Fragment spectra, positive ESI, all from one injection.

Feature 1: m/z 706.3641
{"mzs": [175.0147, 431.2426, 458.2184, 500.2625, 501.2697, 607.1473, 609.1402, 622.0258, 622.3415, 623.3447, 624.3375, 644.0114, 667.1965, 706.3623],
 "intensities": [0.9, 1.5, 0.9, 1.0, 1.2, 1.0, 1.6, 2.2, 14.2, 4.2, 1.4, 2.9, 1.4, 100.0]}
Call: Formula only (level 4): C43H48FN3O5, [M+H]+. Observed at 1.2 min.
Fragment ions: 431.2426: C23H33N3O5+• | 501.2697: C35H34FN2+ | 624.3375: C42H43FN3O+ (CH6O4 lost) | 706.3623: C43H49FN3O5+ (precursor)

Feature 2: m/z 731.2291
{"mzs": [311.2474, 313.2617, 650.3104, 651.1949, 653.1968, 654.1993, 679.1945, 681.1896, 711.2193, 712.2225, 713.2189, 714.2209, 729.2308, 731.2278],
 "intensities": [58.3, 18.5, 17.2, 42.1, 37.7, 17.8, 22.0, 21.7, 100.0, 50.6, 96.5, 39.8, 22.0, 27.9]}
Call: Formula C33H38BrF3N8O3 ([M+H]+), rings plus double bonds: 17. No structure assigned. Observed at 6.7 min.
Fragment ions: 653.1968: C31H33BrF3N8+ (C2H6O3 lost) | 681.1896: C32H33BrF3N8O+ (CH6O2 lost) | 711.2193: C33H38BrF2N8O3+ (HF lost) | 713.2189: C33H37BrF3N8O2+ (H2O lost) | 731.2278: C33H39BrF3N8O3+ (precursor)

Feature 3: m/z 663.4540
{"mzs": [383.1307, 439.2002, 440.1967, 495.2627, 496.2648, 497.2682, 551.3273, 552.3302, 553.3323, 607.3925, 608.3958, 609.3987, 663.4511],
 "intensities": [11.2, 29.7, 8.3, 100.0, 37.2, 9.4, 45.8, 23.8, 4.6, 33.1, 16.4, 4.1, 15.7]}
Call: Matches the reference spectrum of Tris(2,4-di-tert-butylphenyl)phosphate. Formula C42H63O4P, ion [M+H]+, structure CC(C)(C)c1ccc(OP(=O)(Oc2ccc(C(C)(C)C)cc2C(C)(C)C)Oc2ccc(C(C)(C)C)cc2C(C)(C)C)c(C(C)(C)C)c1. Stereochemistry is not determined. Observed at 8.0 min.
Fragment ions: 551.3273: C34H48O4P+ | 607.3925: C38H56O4P+ (C4H8 lost) | 663.4511: C42H64O4P+ (precursor)

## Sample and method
Organism or sample type: Moorena bouillonii
Mass spectrometer: impact HD
Material: cyanobacterial biomass
Extract: dichloromethane-methanol (2:1)
Setting: Guam
Latitude and longitude as deposited: 13.44 N, 144.64 E
Shrimp association: shrimp
Data set: Moorena bouillonii extracts
